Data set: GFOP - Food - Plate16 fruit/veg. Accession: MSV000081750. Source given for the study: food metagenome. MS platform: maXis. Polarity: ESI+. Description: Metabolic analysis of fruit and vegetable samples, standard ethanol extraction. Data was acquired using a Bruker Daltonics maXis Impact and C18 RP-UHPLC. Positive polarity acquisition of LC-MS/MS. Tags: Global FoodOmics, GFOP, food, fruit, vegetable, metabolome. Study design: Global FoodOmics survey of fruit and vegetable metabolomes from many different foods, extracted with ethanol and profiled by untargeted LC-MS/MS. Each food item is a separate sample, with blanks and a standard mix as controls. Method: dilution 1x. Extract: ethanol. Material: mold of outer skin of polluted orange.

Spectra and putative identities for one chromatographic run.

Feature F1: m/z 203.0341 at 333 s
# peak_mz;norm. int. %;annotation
91.0545;17;
103.0548;3;
105.0435;1;
119.0491;11;C8H7O+ (C3O3 lost)
131.0492;19;C9H7O+ (C2O3 lost)
132.0515;1;
147.0440;100;C9H7O2+ (C2O2 lost)
148.0476;7;
157.0292;2;
159.0440;12;C10H7O2+ (CO2 lost)
175.0394;5;C10H7O3+ (CO lost)
203.0340;43;C11H7O4+ precursor
Identity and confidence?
Composition C11H7O4+; not identified further. (p = 1.00)

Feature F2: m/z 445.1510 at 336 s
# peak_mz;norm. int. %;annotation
169.0761;34;C11H9N2+
171.0918;44;C11H11N2+
183.0919;23;C12H11N2+
185.1071;14;C12H13N2+
189.0660;6;C10H9N2O2+
199.0515;6;
199.0867;37;C12H11N2O+
200.0896;6;
211.0865;22;C13H11N2O+
213.0666;6;C12H9N2O2+
229.0970;100;C13H13N2O2+
230.1004;17;
241.0608;18;C13H9N2O3+
257.0919;50;C14H13N2O3+
258.0946;9;
355.1554;22;C22H19N4O+ (C2H2O4 lost)
356.1585;7;
383.1501;6;C23H19N4O2+ (CH2O3 lost)
Identity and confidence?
C24H21N4O5+; most likely C24H20N4O5 as [M+H]+. No structure assigned. (p = 0.76).
Possible structures for C24H20N4O5 [M+H]+ (probability): 0.10 CC(=O)N1C(C)C(=O)N2c3ccccc3C3(CC(n4cnc5ccccc5c4=O)C(=O)O3)C21 | 0.07 CC(=O)c1nc2ccccc2c(=O)n1C1CC2(OC1=O)c1ccccc1N1C(=O)C(C)NC12 (in silico) | 0.83 something else

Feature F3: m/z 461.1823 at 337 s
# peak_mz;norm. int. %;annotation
173.0710;10;C10H9N2O+
174.0559;7;C10H8NO2+
183.0916;19;C12H11N2+
185.1075;100;C12H13N2+
186.1103;14;
191.0813;8;C10H11N2O2+
199.0873;6;C12H11N2O+
211.0867;39;C13H11N2O+
213.1027;76;C13H13N2O+
214.1056;11;
225.0662;6;C13H9N2O2+
231.0763;43;C12H11N2O3+
232.0802;7;
243.0766;33;C13H11N2O3+
243.1126;29;C14H15N2O2+
271.1078;24;C15H15N2O3+
415.1758;6;C24H23N4O3+ (CH2O2 lost)
443.1717;12;C25H23N4O4+ (H2O lost)
What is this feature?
C25H25N4O5+; most likely C25H24N4O5 as [M+H]+. No structure assigned. (p = 0.90)

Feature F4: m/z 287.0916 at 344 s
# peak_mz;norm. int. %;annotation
118.0404;2;
121.0643;2;
133.0650;18;C9H9O+
134.0684;1;
137.0589;3;C8H9O2+
153.0181;100;C7H5O4+
154.0218;7;
155.0242;1;
161.0598;46;C10H9O2+
162.0633;3;
189.0554;1;
203.0706;1;
219.0653;9;
269.0822;1;
287.0921;10;C16H15O5+ precursor
Best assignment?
C16H14O5, seen as [M+H]+. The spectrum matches isosakuranetin, c1cc(C2CC(=O)c3c(O)cc(O)cc3O2)ccc1OC (MSI level 2).

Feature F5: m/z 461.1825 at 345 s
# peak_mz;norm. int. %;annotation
144.0803;5;C10H10N+
168.0818;4;C12H10N+
173.1071;4;
185.1074;100;C12H13N2+
186.1107;15;
213.1024;67;C13H13N2O+
214.1057;11;
225.0655;5;C13H9N2O2+
231.0762;30;C12H11N2O3+
232.0792;6;
243.0769;19;C13H11N2O3+
243.1124;7;C14H15N2O2+
244.0797;3;
271.1081;4;
401.0711;5;
415.1754;5;C24H23N4O3+ (CH2O2 lost)
443.1712;8;C25H23N4O4+ (H2O lost)
444.1757;4;
Best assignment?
C25H25N4O5+; most likely C25H24N4O5 as [M+H]+. No structure assigned. (p = 0.91)
